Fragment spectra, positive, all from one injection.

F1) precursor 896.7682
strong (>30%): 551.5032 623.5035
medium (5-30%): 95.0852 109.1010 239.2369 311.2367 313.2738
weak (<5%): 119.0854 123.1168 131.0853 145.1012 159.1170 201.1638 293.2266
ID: triacylglycerol; TG 54:6; C57H98O6; [M+NH4]+. Sum composition; the individual chains are not resolved. Eluted at 27.3 min.
Peaks: m/z 95.0852 C7H11+; m/z 109.1010 C8H13+; m/z 123.1168 C9H15+; m/z 239.2369 C16H31O+; m/z 293.2266 C22H29+; m/z 311.2367 C22H31O+; m/z 313.2738 C19H37O3+; m/z 551.5032 C35H67O4+; m/z 623.5035 C41H67O4+

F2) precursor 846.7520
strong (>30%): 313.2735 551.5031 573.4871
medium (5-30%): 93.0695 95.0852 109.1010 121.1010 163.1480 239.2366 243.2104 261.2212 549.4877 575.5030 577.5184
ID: Level 3: TG 50:3 | C53H96O6 | [M+NH4]+. Sum composition; the individual chains are not resolved. Eluted at 27.3 min.
Peaks: m/z 93.0695 C7H9+; m/z 95.0852 C7H11+; m/z 109.1010 C8H13+; m/z 121.1010 C9H13+; m/z 163.1480 C12H19+; m/z 239.2366 C16H31O+; m/z 243.2104 C18H27+; m/z 261.2212 C18H29O+; m/z 313.2735 C19H37O3+; m/z 549.4877 C35H65O4+; m/z 551.5031 C35H67O4+; m/z 573.4871 C37H65O4+; m/z 575.5030 C37H67O4+; m/z 577.5184 C37H69O4+

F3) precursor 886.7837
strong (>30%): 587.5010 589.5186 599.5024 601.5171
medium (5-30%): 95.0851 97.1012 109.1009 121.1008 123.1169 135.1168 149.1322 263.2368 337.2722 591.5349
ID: Level 3: TG 53:4 | C56H100O6 | [M+NH4]+. Eluted at 27.4 min.
Peaks: m/z 95.0851 C7H11+; m/z 97.1012 C7H13+; m/z 109.1009 C8H13+; m/z 121.1008 C9H13+; m/z 123.1169 C9H15+; m/z 135.1168 C10H15+; m/z 149.1322 C11H17+; m/z 263.2368 C18H31O+; m/z 587.5010 C38H67O4+; m/z 589.5186 C38H69O4+; m/z 591.5349 C38H71O4+; m/z 599.5024 C39H67O4+; m/z 601.5171 C39H69O4+

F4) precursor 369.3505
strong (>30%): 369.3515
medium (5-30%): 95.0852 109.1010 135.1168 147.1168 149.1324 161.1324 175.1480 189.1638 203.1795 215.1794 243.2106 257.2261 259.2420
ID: Composition C27H45+; not identified further. Estimated probability 1.00. Eluted at 27.5 min.
Peaks: m/z 95.0852 C7H11+; m/z 109.1010 C8H13+; m/z 135.1168 C10H15+; m/z 147.1168 C11H15+; m/z 149.1324 C11H17+; m/z 161.1324 C12H17+; m/z 175.1480 C13H19+; m/z 189.1638 C14H21+; m/z 203.1795 C15H23+; m/z 215.1794 C16H23+; m/z 243.2106 C18H27+; m/z 257.2261 C19H29+; m/z 259.2420 C19H31+; m/z 369.3515 C27H45+ (precursor)

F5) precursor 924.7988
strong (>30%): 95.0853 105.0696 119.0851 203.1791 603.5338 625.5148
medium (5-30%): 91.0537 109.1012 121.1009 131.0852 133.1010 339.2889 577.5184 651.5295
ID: triacylglycerol; TG 56:6; C59H102O6; [M+NH4]+. Sum composition; the individual chains are not resolved. Eluted at 27.5 min.
Peaks: m/z 91.0537 C7H7+; m/z 95.0853 C7H11+; m/z 105.0696 C8H9+; m/z 109.1012 C8H13+; m/z 119.0851 C9H11+; m/z 121.1009 C9H13+; m/z 131.0852 C10H11+; m/z 133.1010 C10H13+; m/z 203.1791 C15H23+; m/z 339.2889 C21H39O3+; m/z 577.5184 C37H69O4+; m/z 603.5338 C39H71O4+

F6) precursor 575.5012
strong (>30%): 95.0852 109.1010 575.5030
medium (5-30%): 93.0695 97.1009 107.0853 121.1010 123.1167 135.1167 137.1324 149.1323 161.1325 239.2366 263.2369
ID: Composition C37H67O4+; not identified further. Estimated probability 0.99. Eluted at 27.6 min.
Peaks: m/z 93.0695 C7H9+; m/z 95.0852 C7H11+; m/z 97.1009 C7H13+; m/z 107.0853 C8H11+; m/z 109.1010 C8H13+; m/z 121.1010 C9H13+; m/z 123.1167 C9H15+; m/z 135.1167 C10H15+; m/z 137.1324 C10H17+; m/z 149.1323 C11H17+; m/z 161.1325 C12H17+; m/z 239.2366 C16H31O+; m/z 263.2369 C18H31O+; m/z 575.5030 C37H67O4+ (precursor)

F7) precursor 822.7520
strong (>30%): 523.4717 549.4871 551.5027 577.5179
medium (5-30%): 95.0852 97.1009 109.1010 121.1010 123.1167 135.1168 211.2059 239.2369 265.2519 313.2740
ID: Level 3: TG 48:1 | C51H96O6 | [M+NH4]+. Eluted at 27.6 min.
Peaks: m/z 95.0852 C7H11+; m/z 97.1009 C7H13+; m/z 109.1010 C8H13+; m/z 121.1010 C9H13+; m/z 123.1167 C9H15+; m/z 135.1168 C10H15+; m/z 211.2059 C14H27O+; m/z 239.2369 C16H31O+; m/z 265.2519 C18H33O+; m/z 313.2740 C19H37O3+; m/z 523.4717 C33H63O4+; m/z 549.4871 C35H65O4+; m/z 551.5027 C35H67O4+; m/z 577.5179 C37H69O4+

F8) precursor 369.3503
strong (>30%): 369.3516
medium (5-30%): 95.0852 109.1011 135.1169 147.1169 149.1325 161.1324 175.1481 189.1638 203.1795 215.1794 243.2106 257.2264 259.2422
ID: Composition C27H45+; not identified further. Estimated probability 1.00. Eluted at 27.6 min.
Peaks: m/z 95.0852 C7H11+; m/z 109.1011 C8H13+; m/z 135.1169 C10H15+; m/z 147.1169 C11H15+; m/z 149.1325 C11H17+; m/z 161.1324 C12H17+; m/z 175.1481 C13H19+; m/z 189.1638 C14H21+; m/z 203.1795 C15H23+; m/z 215.1794 C16H23+; m/z 243.2106 C18H27+; m/z 257.2264 C19H29+; m/z 259.2422 C19H31+; m/z 369.3516 C27H45+ (precursor)

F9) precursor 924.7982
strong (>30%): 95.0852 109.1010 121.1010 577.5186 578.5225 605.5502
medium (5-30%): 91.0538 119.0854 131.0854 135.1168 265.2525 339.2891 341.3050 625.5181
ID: [M+NH4]+ of TG 56:6, C59H102O6 (rule-based lipid annotation). Eluted at 27.6 min.
Peaks: m/z 91.0538 C7H7+; m/z 95.0852 C7H11+; m/z 109.1010 C8H13+; m/z 119.0854 C9H11+; m/z 121.1010 C9H13+; m/z 131.0854 C10H11+; m/z 135.1168 C10H15+; m/z 265.2525 C18H33O+; m/z 339.2891 C21H39O3+; m/z 341.3050 C21H41O3+; m/z 577.5186 C37H69O4+; m/z 605.5502 C39H73O4+; m/z 625.5181 C41H69O4+

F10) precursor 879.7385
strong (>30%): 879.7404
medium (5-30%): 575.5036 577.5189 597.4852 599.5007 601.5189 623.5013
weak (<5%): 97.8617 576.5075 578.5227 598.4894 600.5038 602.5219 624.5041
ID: Ion C55H100NaO6+, likely [M+Na]+ of C55H100O6; structure open. Class: Glycerolipids. Estimated probability 0.99. Eluted at 27.6 min.
Peaks: m/z 575.5036 C37H67O4+; m/z 577.5189 C37H69O4+; m/z 599.5007 C37H68NaO4+; m/z 601.5189 C39H69O4+; m/z 623.5013 C39H68NaO4+; m/z 879.7404 C55H100NaO6+ (precursor)

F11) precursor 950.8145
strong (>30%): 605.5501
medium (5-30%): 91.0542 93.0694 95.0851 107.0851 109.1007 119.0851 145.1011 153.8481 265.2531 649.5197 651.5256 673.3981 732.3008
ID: Best ion formula, uncertain: C61H108NO6+. Eluted at 27.7 min.
Peaks: m/z 91.0542 C7H7+; m/z 93.0694 C7H9+; m/z 95.0851 C7H11+; m/z 107.0851 C8H11+; m/z 109.1007 C8H13+; m/z 119.0851 C9H11+; m/z 145.1011 C11H13+; m/z 265.2531 C18H33O+; m/z 605.5501 C39H73O4+; m/z 649.5197 C43H69O4+

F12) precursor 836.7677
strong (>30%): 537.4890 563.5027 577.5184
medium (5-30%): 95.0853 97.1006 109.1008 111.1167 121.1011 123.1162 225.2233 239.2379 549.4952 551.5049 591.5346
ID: Lipid: TG 49:1 (C52H98O6, [M+NH4]+). Only the total of carbons and double bonds is known. Eluted at 27.8 min.
Peaks: m/z 95.0853 C7H11+; m/z 97.1006 C7H13+; m/z 109.1008 C8H13+; m/z 111.1167 C8H15+; m/z 121.1011 C9H13+; m/z 123.1162 C9H15+; m/z 537.4890 C34H65O4+; m/z 551.5049 C35H67O4+; m/z 563.5027 C36H67O4+; m/z 577.5184 C37H69O4+; m/z 591.5346 C38H71O4+

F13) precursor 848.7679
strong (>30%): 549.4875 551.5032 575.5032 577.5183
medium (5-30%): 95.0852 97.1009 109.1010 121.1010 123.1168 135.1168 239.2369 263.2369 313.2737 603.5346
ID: Level 3: TG 50:2 | C53H98O6 | [M+NH4]+. Sum composition; the individual chains are not resolved. Eluted at 27.8 min.
Peaks: m/z 95.0852 C7H11+; m/z 97.1009 C7H13+; m/z 109.1010 C8H13+; m/z 121.1010 C9H13+; m/z 123.1168 C9H15+; m/z 135.1168 C10H15+; m/z 239.2369 C16H31O+; m/z 263.2369 C18H31O+; m/z 313.2737 C19H37O3+; m/z 549.4875 C35H65O4+; m/z 551.5032 C35H67O4+; m/z 575.5032 C37H67O4+; m/z 577.5183 C37H69O4+; m/z 603.5346 C39H71O4+

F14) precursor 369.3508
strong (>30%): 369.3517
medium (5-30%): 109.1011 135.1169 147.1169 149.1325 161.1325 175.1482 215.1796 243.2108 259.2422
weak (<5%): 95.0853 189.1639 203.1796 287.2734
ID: Composition C27H45+; not identified further. Estimated probability 1.00. Eluted at 27.8 min.
Peaks: m/z 95.0853 C7H11+; m/z 109.1011 C8H13+; m/z 135.1169 C10H15+; m/z 147.1169 C11H15+; m/z 149.1325 C11H17+; m/z 161.1325 C12H17+; m/z 175.1482 C13H19+; m/z 189.1639 C14H21+; m/z 203.1796 C15H23+; m/z 215.1796 C16H23+; m/z 243.2108 C18H27+; m/z 259.2422 C19H31+; m/z 287.2734 C21H35+; m/z 369.3517 C27H45+ (precursor)

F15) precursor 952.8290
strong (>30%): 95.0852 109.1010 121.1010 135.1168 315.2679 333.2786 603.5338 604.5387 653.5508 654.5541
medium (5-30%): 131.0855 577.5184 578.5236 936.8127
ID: Level 3: TG 58:6 | C61H106O6 | [M+NH4]+. Eluted at 27.8 min.
Peaks: m/z 95.0852 C7H11+; m/z 109.1010 C8H13+; m/z 121.1010 C9H13+; m/z 131.0855 C10H11+; m/z 135.1168 C10H15+; m/z 315.2679 C22H35O+; m/z 333.2786 C22H37O2+; m/z 577.5184 C37H69O4+; m/z 603.5338 C39H71O4+; m/z 653.5508 C43H73O4+; m/z 936.8127 C61H108O6+•

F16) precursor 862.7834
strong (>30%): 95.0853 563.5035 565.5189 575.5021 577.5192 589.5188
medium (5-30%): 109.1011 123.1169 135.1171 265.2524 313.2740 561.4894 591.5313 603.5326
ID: [M+NH4]+ of TG 51:2, C54H100O6 (rule-based lipid annotation). Eluted at 27.9 min.
Peaks: m/z 95.0853 C7H11+; m/z 109.1011 C8H13+; m/z 123.1169 C9H15+; m/z 135.1171 C10H15+; m/z 265.2524 C18H33O+; m/z 313.2740 C19H37O3+; m/z 561.4894 C36H65O4+; m/z 563.5035 C36H67O4+; m/z 565.5189 C36H69O4+; m/z 575.5021 C37H67O4+; m/z 577.5192 C37H69O4+; m/z 589.5188 C38H69O4+; m/z 603.5326 C39H71O4+

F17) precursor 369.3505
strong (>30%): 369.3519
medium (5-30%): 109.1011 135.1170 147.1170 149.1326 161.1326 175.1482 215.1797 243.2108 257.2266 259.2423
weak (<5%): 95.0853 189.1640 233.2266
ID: Composition C27H45+; not identified further. Class: Steroids and steroid derivatives. Estimated probability 1.00. Eluted at 28.0 min.
Peaks: m/z 95.0853 C7H11+; m/z 109.1011 C8H13+; m/z 135.1170 C10H15+; m/z 147.1170 C11H15+; m/z 149.1326 C11H17+; m/z 161.1326 C12H17+; m/z 175.1482 C13H19+; m/z 189.1640 C14H21+; m/z 215.1797 C16H23+; m/z 233.2266 C17H29+; m/z 243.2108 C18H27+; m/z 257.2266 C19H29+; m/z 259.2423 C19H31+; m/z 369.3519 C27H45+ (precursor)

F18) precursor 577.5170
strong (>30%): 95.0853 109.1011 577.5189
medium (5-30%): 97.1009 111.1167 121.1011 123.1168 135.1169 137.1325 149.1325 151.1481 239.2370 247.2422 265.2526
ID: Composition C37H69O4+; not identified further. Class: Glycerolipids. Estimated probability 1.00. Eluted at 28.0 min.
Peaks: m/z 95.0853 C7H11+; m/z 97.1009 C7H13+; m/z 109.1011 C8H13+; m/z 111.1167 C8H15+; m/z 121.1011 C9H13+; m/z 123.1168 C9H15+; m/z 135.1169 C10H15+; m/z 137.1325 C10H17+; m/z 149.1325 C11H17+; m/z 151.1481 C11H19+; m/z 239.2370 C16H31O+; m/z 247.2422 C18H31+; m/z 265.2526 C18H33O+; m/z 577.5189 C37H69O4+ (precursor)

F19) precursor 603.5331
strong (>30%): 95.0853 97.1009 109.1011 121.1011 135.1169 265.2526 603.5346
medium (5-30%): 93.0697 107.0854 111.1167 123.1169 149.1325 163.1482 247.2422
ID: Composition C39H71O4+; not identified further. Class: Glycerolipids. Estimated probability 1.00. Eluted at 28.0 min.
Peaks: m/z 93.0697 C7H9+; m/z 95.0853 C7H11+; m/z 97.1009 C7H13+; m/z 107.0854 C8H11+; m/z 109.1011 C8H13+; m/z 111.1167 C8H15+; m/z 121.1011 C9H13+; m/z 123.1169 C9H15+; m/z 135.1169 C10H15+; m/z 149.1325 C11H17+; m/z 163.1482 C12H19+; m/z 247.2422 C18H31+; m/z 265.2526 C18H33O+; m/z 603.5346 C39H71O4+ (precursor)

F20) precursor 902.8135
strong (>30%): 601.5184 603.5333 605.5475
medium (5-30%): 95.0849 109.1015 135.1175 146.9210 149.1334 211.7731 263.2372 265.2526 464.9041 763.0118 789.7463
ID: [M+NH4]+ of TG 54:3, C57H104O6 (rule-based lipid annotation). Eluted at 28.1 min.
Peaks: m/z 95.0849 C7H11+; m/z 109.1015 C8H13+; m/z 135.1175 C10H15+; m/z 149.1334 C11H17+; m/z 263.2372 C18H31O+; m/z 265.2526 C18H33O+; m/z 601.5184 C39H69O4+; m/z 603.5333 C39H71O4+; m/z 789.7463 C55H97O2+

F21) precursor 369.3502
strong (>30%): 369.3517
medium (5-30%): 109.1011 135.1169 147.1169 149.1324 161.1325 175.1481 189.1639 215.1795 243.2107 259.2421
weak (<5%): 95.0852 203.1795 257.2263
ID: Composition C27H45+; not identified further. Class: Steroids and steroid derivatives. Estimated probability 1.00. Eluted at 28.1 min.
Peaks: m/z 95.0852 C7H11+; m/z 109.1011 C8H13+; m/z 135.1169 C10H15+; m/z 147.1169 C11H15+; m/z 149.1324 C11H17+; m/z 161.1325 C12H17+; m/z 175.1481 C13H19+; m/z 189.1639 C14H21+; m/z 203.1795 C15H23+; m/z 215.1795 C16H23+; m/z 243.2107 C18H27+; m/z 257.2263 C19H29+; m/z 259.2421 C19H31+; m/z 369.3517 C27H45+ (precursor)

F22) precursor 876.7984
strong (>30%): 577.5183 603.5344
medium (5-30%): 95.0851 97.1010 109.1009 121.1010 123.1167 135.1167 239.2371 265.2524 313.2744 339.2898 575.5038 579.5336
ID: triacylglycerol; TG 52:2; C55H102O6; [M+NH4]+. Only the total of carbons and double bonds is known. Eluted at 28.2 min.
Peaks: m/z 95.0851 C7H11+; m/z 97.1010 C7H13+; m/z 109.1009 C8H13+; m/z 121.1010 C9H13+; m/z 123.1167 C9H15+; m/z 135.1167 C10H15+; m/z 239.2371 C16H31O+; m/z 265.2524 C18H33O+; m/z 313.2744 C19H37O3+; m/z 339.2898 C21H39O3+; m/z 575.5038 C37H67O4+; m/z 577.5183 C37H69O4+; m/z 579.5336 C37H71O4+; m/z 603.5344 C39H71O4+

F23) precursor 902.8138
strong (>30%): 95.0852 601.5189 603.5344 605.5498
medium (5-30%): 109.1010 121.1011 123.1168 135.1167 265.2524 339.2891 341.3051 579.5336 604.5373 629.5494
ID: Level 3: TG 54:3 | C57H104O6 | [M+NH4]+. Eluted at 28.2 min.
Peaks: m/z 95.0852 C7H11+; m/z 109.1010 C8H13+; m/z 121.1011 C9H13+; m/z 123.1168 C9H15+; m/z 135.1167 C10H15+; m/z 265.2524 C18H33O+; m/z 339.2891 C21H39O3+; m/z 341.3051 C21H41O3+; m/z 579.5336 C37H71O4+; m/z 601.5189 C39H69O4+; m/z 603.5344 C39H71O4+; m/z 605.5498 C39H73O4+; m/z 629.5494 C41H73O4+

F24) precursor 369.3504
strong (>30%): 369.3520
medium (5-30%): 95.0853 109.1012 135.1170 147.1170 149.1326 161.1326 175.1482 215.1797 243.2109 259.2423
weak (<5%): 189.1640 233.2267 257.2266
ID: Composition C27H45+; not identified further. Class: Steroids and steroid derivatives. Estimated probability 1.00. Eluted at 28.3 min.
Peaks: m/z 95.0853 C7H11+; m/z 109.1012 C8H13+; m/z 135.1170 C10H15+; m/z 147.1170 C11H15+; m/z 149.1326 C11H17+; m/z 161.1326 C12H17+; m/z 175.1482 C13H19+; m/z 189.1640 C14H21+; m/z 215.1797 C16H23+; m/z 233.2267 C17H29+; m/z 243.2109 C18H27+; m/z 257.2266 C19H29+; m/z 259.2423 C19H31+; m/z 369.3520 C27H45+ (precursor)

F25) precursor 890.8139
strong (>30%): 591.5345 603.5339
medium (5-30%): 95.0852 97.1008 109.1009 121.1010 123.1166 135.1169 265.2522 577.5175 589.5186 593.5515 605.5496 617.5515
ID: [M+NH4]+ of TG 53:2, C56H104O6 (rule-based lipid annotation). Eluted at 28.3 min.
Peaks: m/z 95.0852 C7H11+; m/z 97.1008 C7H13+; m/z 109.1009 C8H13+; m/z 121.1010 C9H13+; m/z 123.1166 C9H15+; m/z 135.1169 C10H15+; m/z 265.2522 C18H33O+; m/z 577.5175 C37H69O4+; m/z 589.5186 C38H69O4+; m/z 591.5345 C38H71O4+; m/z 593.5515 C38H73O4+; m/z 603.5339 C39H71O4+; m/z 605.5496 C39H73O4+; m/z 617.5515 C40H73O4+

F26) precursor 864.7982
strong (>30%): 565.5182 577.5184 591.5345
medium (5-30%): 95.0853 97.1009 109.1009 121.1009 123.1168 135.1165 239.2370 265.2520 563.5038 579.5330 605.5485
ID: [M+NH4]+ of TG 51:1, C54H102O6 (rule-based lipid annotation). Eluted at 28.3 min.
Peaks: m/z 95.0853 C7H11+; m/z 97.1009 C7H13+; m/z 109.1009 C8H13+; m/z 121.1009 C9H13+; m/z 123.1168 C9H15+; m/z 135.1165 C10H15+; m/z 239.2370 C16H31O+; m/z 265.2520 C18H33O+; m/z 563.5038 C36H67O4+; m/z 565.5182 C36H69O4+; m/z 577.5184 C37H69O4+; m/z 579.5330 C37H71O4+; m/z 591.5345 C38H71O4+; m/z 605.5485 C39H73O4+

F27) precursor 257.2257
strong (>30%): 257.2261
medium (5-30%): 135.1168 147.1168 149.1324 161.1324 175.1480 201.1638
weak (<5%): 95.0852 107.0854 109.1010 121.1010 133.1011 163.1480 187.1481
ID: Composition C19H29+; not identified further. Class: Steroids and steroid derivatives. Estimated probability 1.00. Eluted at 28.4 min.
Peaks: m/z 95.0852 C7H11+; m/z 107.0854 C8H11+; m/z 109.1010 C8H13+; m/z 121.1010 C9H13+; m/z 133.1011 C10H13+; m/z 135.1168 C10H15+; m/z 147.1168 C11H15+; m/z 149.1324 C11H17+; m/z 161.1324 C12H17+; m/z 163.1480 C12H19+; m/z 175.1480 C13H19+; m/z 187.1481 C14H19+; m/z 201.1638 C15H21+; m/z 257.2261 C19H29+ (precursor)
Candidates, with the chance of each: Androstane-3,17-diol, CC12CCC3C(CCC4CC(O)CCC43C)C1CCC2O as [M+H-2H2O]+: 0.13; CC12CCCC1C1CC=C3CC(O)CCC3(C)C1CC2 as [M+H-H2O]+: 0.09; CC12CCCC=C1CCC1C2CCC2(C)C(O)CCC12 as [M+H-H2O]+: 0.09; not listed: 0.69

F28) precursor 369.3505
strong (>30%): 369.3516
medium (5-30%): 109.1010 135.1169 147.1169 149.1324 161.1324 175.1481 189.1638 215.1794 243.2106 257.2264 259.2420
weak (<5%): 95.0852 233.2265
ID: Composition C27H45+; not identified further. Class: Steroids and steroid derivatives. Estimated probability 1.00. Eluted at 28.5 min.
Peaks: m/z 95.0852 C7H11+; m/z 109.1010 C8H13+; m/z 135.1169 C10H15+; m/z 147.1169 C11H15+; m/z 149.1324 C11H17+; m/z 161.1324 C12H17+; m/z 175.1481 C13H19+; m/z 189.1638 C14H21+; m/z 215.1794 C16H23+; m/z 233.2265 C17H29+; m/z 243.2106 C18H27+; m/z 257.2264 C19H29+; m/z 259.2420 C19H31+; m/z 369.3516 C27H45+ (precursor)

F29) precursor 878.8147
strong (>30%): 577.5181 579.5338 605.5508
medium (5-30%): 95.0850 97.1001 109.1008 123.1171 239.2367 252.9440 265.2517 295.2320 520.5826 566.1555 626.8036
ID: [M+NH4]+ of TG 52:1, C55H104O6 (rule-based lipid annotation). Eluted at 28.6 min.
Peaks: m/z 95.0850 C7H11+; m/z 109.1008 C8H13+; m/z 123.1171 C9H15+; m/z 239.2367 C16H31O+; m/z 265.2517 C18H33O+; m/z 520.5826 C36H74N+; m/z 577.5181 C37H69O4+; m/z 579.5338 C37H71O4+; m/z 605.5508 C39H73O4+

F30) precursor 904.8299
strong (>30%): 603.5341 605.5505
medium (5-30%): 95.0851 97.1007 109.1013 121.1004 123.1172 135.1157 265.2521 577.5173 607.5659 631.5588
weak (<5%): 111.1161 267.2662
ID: [M+NH4]+ of TG 54:2, C57H106O6 (rule-based lipid annotation). Eluted at 28.7 min.
Peaks: m/z 95.0851 C7H11+; m/z 97.1007 C7H13+; m/z 109.1013 C8H13+; m/z 111.1161 C8H15+; m/z 121.1004 C9H13+; m/z 123.1172 C9H15+; m/z 265.2521 C18H33O+; m/z 577.5173 C37H69O4+; m/z 603.5341 C39H71O4+; m/z 605.5505 C39H73O4+; m/z 607.5659 C39H75O4+

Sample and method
Source: Homo sapiens
Material: plasma
Method: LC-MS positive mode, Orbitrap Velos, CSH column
Extract: modified Folch chloroform/methanol
Dataset: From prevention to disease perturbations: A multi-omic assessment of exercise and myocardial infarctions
